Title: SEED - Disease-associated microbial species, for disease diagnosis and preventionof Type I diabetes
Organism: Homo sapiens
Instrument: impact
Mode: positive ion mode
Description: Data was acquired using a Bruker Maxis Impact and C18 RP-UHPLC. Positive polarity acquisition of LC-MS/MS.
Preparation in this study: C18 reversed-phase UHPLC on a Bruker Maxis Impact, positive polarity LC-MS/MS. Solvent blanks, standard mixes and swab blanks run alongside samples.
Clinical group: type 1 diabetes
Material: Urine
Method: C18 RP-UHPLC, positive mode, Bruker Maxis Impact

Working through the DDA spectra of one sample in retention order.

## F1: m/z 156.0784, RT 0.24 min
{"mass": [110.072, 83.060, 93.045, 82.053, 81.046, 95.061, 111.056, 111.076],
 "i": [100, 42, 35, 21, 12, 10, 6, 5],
 "annotation": ["C5H8N3+ histidine immonium", "C4H7N2+ (piece *Cc1cnc[nH]1)", "C5H5N2+ (CH5NO2 lost)", "", "C4H5N2+ (piece *Cc1cnc[nH]1)", "C5H7N2+ (CH3NO2 lost)", "C5H7N2O+ (CH3NO lost)", ""]}
Result: [M+H]+, C6H9N3O2, NC(Cc1cnc[nH]1)C(=O)O, histidine [level 2]. Belongs to Organic acids and derivatives > Carboxylic acids and derivatives.

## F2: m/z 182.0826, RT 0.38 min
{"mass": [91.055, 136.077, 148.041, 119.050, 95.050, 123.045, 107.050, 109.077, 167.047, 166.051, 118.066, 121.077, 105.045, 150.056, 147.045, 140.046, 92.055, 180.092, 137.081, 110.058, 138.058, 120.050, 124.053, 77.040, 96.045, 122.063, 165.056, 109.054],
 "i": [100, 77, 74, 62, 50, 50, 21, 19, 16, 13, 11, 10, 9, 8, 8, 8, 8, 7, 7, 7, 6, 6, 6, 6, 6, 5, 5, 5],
 "annotation": ["C7H7+ (C2H5NO3 lost)", "C8H10NO+ (CH2O2 lost)", "", "C8H7O+ (CH5NO2 lost)", "C6H7O+ (C3H5NO2 lost)", "C7H7O2+ (C2H5NO lost)", "C7H7O+ (C2H5NO2 lost)", "", "", "", "C8H8N+ (CH2O2 + H2O lost)", "", "", "", "C9H7O2+ (H2O + NH3 lost)", "", "", "", "", "", "", "", "", "C6H5+ (C3H7NO3 lost)", "", "", "C9H9O3+ (NH3 lost)", ""]}
Result: Level 3: C9H11NO3 | [M+H]+ | Tyrosine or isomer | NC(Cc1ccc(O)cc1)C(=O)O. Class: Organic acids and derivatives > Carboxylic acids and derivatives.

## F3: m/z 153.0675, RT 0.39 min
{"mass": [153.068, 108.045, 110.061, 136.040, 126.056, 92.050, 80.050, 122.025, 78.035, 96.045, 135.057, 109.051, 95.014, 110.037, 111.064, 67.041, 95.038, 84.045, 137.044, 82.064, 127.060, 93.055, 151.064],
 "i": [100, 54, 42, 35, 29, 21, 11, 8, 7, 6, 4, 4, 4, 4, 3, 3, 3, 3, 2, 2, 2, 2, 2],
 "annotation": ["", "C6H6NO+ (CH3NO lost)", "C6H8NO+ (HNCO lost)", "C7H6NO2+ (NH3 lost)", "", "C6H6N+ (CH3NO2 lost)", "C5H6N+ (C2H3NO2 lost)", "C6H4NO2+ (CH5N lost)", "C5H4N+ (C2H5NO2 lost)", "", "C7H7N2O+ (H2O lost)", "", "", "", "", "", "", "C4H6NO+ (C3H3NO lost)", "", "", "", "", ""]}
Result: C7H8N2O2, [M+H]+: N1-Methyl-2-pyridone-5-carboxamide or an isomer (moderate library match). Cn1cc(C(=N)O)ccc1=O. (Pyridines and derivatives)

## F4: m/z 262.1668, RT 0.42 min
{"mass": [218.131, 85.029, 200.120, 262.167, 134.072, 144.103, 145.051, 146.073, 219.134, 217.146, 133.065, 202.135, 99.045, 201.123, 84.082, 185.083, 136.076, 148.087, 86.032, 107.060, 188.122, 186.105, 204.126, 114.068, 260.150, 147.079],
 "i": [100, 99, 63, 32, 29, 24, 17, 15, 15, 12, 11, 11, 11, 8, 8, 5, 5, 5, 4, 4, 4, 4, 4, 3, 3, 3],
 "annotation": ["", "C4H5O2+ (C8H19NO3 lost)", "", "C12H24NO5+ precursor", "", "C7H14NO2+ (C5H10O3 lost)", "C6H9O4+ (C6H15NO lost)", "C10H10O+•", "", "C11H21O4+ (CH3NO lost)", "C9H9O+ (C3H15NO4 lost)", "", "C5H7O2+ (C7H17NO3 lost)", "", "C5H10N+ (C7H14O5 lost)", "C9H13O4+ (C3H11NO lost)", "", "", "", "", "", "", "", "", "", ""]}
Result: Fragments are those of a acylcarnitine. Mass fits CAR 5:0;O, C12H23NO5, as [M+H]+.

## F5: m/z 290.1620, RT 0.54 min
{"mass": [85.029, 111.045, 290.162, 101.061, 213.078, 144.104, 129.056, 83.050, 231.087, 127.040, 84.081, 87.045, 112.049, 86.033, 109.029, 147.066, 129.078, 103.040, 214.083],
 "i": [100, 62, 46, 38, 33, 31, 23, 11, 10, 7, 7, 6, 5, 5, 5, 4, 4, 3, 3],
 "annotation": ["C4H5O2+", "C6H7O2+ (C7H17NO4 lost)", "C13H24NO6+ precursor", "C5H9O2+ (C8H15NO4 lost)", "C10H13O5+ (C3H11NO lost)", "C7H14NO2+ (C6H10O4 lost)", "C6H9O3+ (C7H15NO3 lost)", "C5H7O+", "C10H15O6+ (C3H9N lost)", "C6H7O3+ (C7H17NO3 lost)", "C5H10N+", "C4H7O2+", "", "", "C6H5O2+ (C7H19NO4 lost)", "", "", "", ""]}
Result: CAR 6:1;O2, C13H23NO6, [M+H]+; acylcarnitine by its class-specific fragments. Only the carbons, unsaturation and extra oxygens of the chain are known.
